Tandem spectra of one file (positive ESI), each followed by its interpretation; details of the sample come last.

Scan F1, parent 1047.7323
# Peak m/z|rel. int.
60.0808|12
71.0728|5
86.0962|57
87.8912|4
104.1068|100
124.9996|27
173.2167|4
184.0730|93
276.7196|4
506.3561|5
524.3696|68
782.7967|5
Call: Peaks explained: 184.0730 C5H15NO4P+, 104.1068 C5H14NO+. The ion is C52H109N2O14P2+. Class: Glycerophospholipids. (p = 0.99). RT = 8.1 min

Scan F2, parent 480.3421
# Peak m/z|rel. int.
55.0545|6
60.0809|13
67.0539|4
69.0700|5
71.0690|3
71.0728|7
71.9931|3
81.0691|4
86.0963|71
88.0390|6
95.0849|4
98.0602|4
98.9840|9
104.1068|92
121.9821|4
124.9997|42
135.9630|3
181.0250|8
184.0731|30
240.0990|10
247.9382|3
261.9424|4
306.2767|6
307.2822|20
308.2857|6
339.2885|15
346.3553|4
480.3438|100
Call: Fragment formulas: 339.2885 C21H39O3+, 184.0731 C5H15NO4P+, 124.9997 C2H6O4P+, 104.1068 C5H14NO+, 86.0963 C5H12N+, 60.0809 C3H10N+. The ion is C24H51NO6P+. Class: Glycerophospholipids. (p = 1.00). RT = 8.1 min

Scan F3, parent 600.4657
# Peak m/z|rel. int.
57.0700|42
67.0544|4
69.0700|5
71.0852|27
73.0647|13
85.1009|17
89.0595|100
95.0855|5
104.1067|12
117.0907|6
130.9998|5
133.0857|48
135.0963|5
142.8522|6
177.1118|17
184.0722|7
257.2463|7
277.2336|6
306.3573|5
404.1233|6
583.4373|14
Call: Assigned ions: 133.0857 C6H13O3+, 89.0595 C4H9O2+, 57.0700 C4H9+. The ion is C30H66NO10+. Class: Organooxygen compounds. (p = 1.00). RT = 8.1 min

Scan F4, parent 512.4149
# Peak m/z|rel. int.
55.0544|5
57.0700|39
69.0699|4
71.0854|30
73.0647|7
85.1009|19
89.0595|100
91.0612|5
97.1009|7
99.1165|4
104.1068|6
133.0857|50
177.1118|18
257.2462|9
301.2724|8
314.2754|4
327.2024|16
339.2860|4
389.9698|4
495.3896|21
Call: Peaks explained: 133.0857 C6H13O3+, 89.0595 C4H9O2+, 57.0700 C4H9+. The ion is C26H58NO8+. Class: Organooxygen compounds. (p = 1.00). RT = 8.1 min

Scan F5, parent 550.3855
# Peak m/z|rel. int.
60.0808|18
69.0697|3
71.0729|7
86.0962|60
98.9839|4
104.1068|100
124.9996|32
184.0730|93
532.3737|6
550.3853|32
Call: Main product ions: 532.3737 C28H55NO6P+, 184.0730 C5H15NO4P+, 124.9996 C2H6O4P+, 104.1068 C5H14NO+, 86.0962 C5H12N+, 60.0808 C3H10N+. Lipid: LPC 20:1 (C28H56NO7P, [M+H]+). RT = 8.2 min

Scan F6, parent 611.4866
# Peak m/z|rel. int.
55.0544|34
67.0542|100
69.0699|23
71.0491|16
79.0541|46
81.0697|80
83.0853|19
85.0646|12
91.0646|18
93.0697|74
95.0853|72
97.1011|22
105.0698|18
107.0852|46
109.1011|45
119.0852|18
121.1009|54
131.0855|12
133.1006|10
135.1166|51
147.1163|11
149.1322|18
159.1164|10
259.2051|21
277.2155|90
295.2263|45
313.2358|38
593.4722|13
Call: Main product ions: 277.2155 C18H29O2+, 93.0697 C7H9+, 81.0697 C6H9+, 67.0542 C5H7+. Best ion formula, uncertain: C36H67O7+. (p = 0.77). RT = 8.2 min.
Chance of each structure for C36H68O8 [M+H-H2O]+: CCCCCC=CCC(O)C(O)CCCCCCCC(=O)OC(CCCCCCCC(=O)O)C(O)CCCCCCCCO (in silico), p=0.07; CCCCCC=CCC(O)C(O)CCCCCCCC(=O)OC(CCCCCCCC(=O)O)C(O)CC(O)CCCCCC (in silico), p=0.06; something else, p=0.87

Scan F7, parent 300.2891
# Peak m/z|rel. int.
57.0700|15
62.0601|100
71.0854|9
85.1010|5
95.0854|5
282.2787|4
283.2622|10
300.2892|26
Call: Assigned ions: 62.0601 C2H8NO+, 57.0700 C4H9+. Putatively Palmitoylethanolamide (C18H37NO2, [M+H]+): CCCCCCCCCCCCCCCC(=O)NCCO Branching and double-bond position are not determined by this spectrum. Class: Organic acids and derivatives / Carboximidic acids and derivatives. RT = 8.2 min

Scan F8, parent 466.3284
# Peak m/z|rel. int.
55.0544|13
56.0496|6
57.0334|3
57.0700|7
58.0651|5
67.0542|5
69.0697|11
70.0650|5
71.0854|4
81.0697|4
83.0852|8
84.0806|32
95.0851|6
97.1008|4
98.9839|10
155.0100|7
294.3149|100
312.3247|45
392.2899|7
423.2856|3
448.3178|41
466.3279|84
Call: Assigned ions: 448.3178 C23H47NO5P+, 312.3247 C20H42NO+, 294.3149 C20H40N+, 84.0806 C5H10N+, 69.0697 C5H9+, 55.0544 C4H7+. Likely formula C23H48NO6P ([M+H]+, ion C23H49NO6P+). Class: Glycerophospholipids. (p = 0.97). RT = 8.2 min

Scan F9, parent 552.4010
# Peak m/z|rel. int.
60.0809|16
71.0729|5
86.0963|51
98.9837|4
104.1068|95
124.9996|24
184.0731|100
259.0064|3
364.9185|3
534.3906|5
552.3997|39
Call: Fragment formulas: 184.0731 C5H15NO4P+, 104.1068 C5H14NO+, 86.0963 C5H12N+. Lipid: LPC 20:0 (C28H58NO7P, [M+H]+). RT = 8.2 min

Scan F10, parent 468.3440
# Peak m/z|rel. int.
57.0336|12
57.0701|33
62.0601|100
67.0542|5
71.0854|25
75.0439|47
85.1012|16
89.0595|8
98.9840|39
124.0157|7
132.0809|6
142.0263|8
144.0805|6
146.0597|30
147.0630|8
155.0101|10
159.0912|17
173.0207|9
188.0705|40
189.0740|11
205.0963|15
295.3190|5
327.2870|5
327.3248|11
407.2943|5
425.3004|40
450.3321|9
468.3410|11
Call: Assigned ions: 425.3004 C21H46O6P+, 146.0597 C9H8NO+, 98.9840 H4O4P+, 75.0439 C3H7O2+, 62.0601 C2H8NO+, 57.0701 C4H9+. The ion is C23H51NO6P+. Class: Glycerophospholipids. May be an in-source fragment. (p = 0.99). RT = 8.3 min

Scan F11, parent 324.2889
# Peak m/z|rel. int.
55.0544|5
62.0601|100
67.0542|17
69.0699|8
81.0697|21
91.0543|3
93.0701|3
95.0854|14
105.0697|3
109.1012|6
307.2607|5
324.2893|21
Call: Assigned ions: 95.0854 C7H11+, 81.0697 C6H9+, 67.0542 C5H7+, 62.0601 C2H8NO+. Lipid NAE 18:2 (C20H37NO2, [M+H]+); chains and positions are not fixed. (p = 0.97). RT = 8.3 min

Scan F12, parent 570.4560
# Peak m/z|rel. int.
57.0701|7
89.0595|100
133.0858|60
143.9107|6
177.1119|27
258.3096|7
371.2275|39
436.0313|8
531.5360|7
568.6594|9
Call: Fragment formulas: 371.2275 C16H35O9+, 133.0858 C6H13O3+, 89.0595 C4H9O2+. Likely formula C29H60O9 ([M+NH4]+, ion C29H64NO9+). Class: Organooxygen compounds. (p = 0.93). RT = 8.3 min.
Chance of each structure for C29H60O9 [M+NH4]+: CCCCCCCCCCCC(C)OCCOCCOCCOCCOCCOCCOCCOCCO, p=0.26; CCCCCCCCCCCCCOCCOCCOCCOCCOCCOCCOCCOCCO, p=0.14; CCCCCCCCCCC(CC)OCCOCCOCCOCCOCCOCCOCCOCCO (in silico), p=0.04; CCCCCCC(CCCCCC)OCCOCCOCCOCCOCCOCCOCCOCCO (in silico), p=0.03; something else, p=0.53

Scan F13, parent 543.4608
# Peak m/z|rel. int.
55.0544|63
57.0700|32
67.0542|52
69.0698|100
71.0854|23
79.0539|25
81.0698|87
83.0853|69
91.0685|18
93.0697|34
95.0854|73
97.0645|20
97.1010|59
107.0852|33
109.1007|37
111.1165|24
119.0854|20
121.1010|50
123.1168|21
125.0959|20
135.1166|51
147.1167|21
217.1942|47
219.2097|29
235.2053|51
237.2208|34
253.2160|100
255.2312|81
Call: Main product ions: 255.2312 C16H31O2+, 253.2160 C16H29O2+, 81.0698 C6H9+, 69.0698 C5H9+. Formula C32H62O6 ([M+H]+), rings plus double bonds: 2. No structure assigned. RT = 8.4 min

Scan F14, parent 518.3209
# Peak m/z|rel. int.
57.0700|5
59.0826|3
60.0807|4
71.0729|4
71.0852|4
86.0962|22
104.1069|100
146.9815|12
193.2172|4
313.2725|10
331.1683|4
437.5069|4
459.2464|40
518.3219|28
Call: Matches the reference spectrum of LPC 16:0: C24H50NO7P, ion [M+Na]+. Branching and the place of the chain on the backbone are not determined. Belongs to lysophosphatidylcholine. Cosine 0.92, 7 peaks. RT = 8.4 min

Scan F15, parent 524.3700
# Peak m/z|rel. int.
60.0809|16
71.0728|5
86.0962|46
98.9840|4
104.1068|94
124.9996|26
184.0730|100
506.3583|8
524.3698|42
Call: Peaks explained: 184.0730 C5H15NO4P+, 124.9996 C2H6O4P+, 104.1068 C5H14NO+, 86.0962 C5H12N+. Fragments are those of a lysophosphatidylcholine. Mass fits LPC 18:0, C26H54NO7P, as [M+H]+. RT = 8.4 min

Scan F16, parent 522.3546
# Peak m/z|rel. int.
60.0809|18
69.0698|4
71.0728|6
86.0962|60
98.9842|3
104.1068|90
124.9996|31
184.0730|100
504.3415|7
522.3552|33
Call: Main product ions: 184.0730 C5H15NO4P+, 104.1068 C5H14NO+, 86.0962 C5H12N+. Lipid: LPC 18:1 (C26H52NO7P, [M+H]+). The chain is known only by its carbons and double bonds. RT = 8.5 min

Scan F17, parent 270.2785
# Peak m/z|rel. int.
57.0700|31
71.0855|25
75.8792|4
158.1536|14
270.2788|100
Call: Fragment formulas: 71.0855 C5H11+, 57.0700 C4H9+. Likely formula C17H35NO ([M+H]+, ion C17H36NO+). (p = 0.97). RT = 8.5 min.
Chance of each structure for C17H35NO [M+H]+: N,N-bis(2-ethylhexyl)formamide, CCCCC(CC)CN(C=O)CC(CC)CCCC, p=0.28; N,N-dioctylformamide, CCCCCCCCN(C=O)CCCCCCCC, p=0.06; N-octylnonanamide, CCCCCCCCNC(=O)CCCCCCCC, p=0.04; something else, p=0.62

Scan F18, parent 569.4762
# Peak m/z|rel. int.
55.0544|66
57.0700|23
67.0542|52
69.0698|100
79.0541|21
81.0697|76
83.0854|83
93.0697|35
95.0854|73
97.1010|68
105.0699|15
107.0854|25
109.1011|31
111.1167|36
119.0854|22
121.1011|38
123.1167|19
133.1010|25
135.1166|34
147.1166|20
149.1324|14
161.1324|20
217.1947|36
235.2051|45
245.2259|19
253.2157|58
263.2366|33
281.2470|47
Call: Assigned ions: 95.0854 C7H11+, 83.0854 C6H11+, 81.0697 C6H9+, 69.0698 C5H9+. Best ion formula, uncertain: C34H65O6+. (p = 0.85). RT = 8.5 min

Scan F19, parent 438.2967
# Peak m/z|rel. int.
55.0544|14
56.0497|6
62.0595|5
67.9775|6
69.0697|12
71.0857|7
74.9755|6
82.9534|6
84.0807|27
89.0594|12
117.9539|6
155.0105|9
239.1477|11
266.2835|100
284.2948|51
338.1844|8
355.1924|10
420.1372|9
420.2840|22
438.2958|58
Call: Fragment formulas: 284.2948 C18H38NO+, 266.2835 C18H36N+, 155.0105 C3H8O5P+, 84.0807 C5H10N+. Tentative: LPE O-16:1 (C21H44NO6P, [M+H]+). Compound class: ether lysophosphatidylethanolamine. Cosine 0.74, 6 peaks. RT = 8.6 min

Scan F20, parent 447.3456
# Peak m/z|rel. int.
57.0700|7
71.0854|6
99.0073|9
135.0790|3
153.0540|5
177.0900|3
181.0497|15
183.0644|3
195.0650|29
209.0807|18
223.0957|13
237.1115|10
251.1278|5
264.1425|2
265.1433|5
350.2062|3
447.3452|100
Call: The ion is C28H47O4+. (p = 0.93). RT = 8.6 min

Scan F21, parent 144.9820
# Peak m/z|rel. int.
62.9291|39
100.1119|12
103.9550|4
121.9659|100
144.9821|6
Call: No annotation. RT = 8.6 min

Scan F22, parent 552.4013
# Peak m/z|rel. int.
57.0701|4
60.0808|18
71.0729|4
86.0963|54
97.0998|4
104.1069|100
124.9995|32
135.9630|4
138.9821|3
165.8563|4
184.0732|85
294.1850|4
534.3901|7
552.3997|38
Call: Peaks explained: 184.0732 C5H15NO4P+, 104.1069 C5H14NO+. Fragments are those of a lysophosphatidylcholine. Mass fits LPC 20:0, C28H58NO7P, as [M+H]+. RT = 8.7 min

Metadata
Sample origin: Mus musculus
Instrument: Q Exactive
Study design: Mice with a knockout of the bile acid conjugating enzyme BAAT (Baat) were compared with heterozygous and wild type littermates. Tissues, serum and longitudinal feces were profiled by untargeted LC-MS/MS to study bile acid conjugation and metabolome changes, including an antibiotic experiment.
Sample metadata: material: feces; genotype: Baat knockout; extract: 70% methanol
Dataset: BAAT knockout mouse metabolome
MassIVE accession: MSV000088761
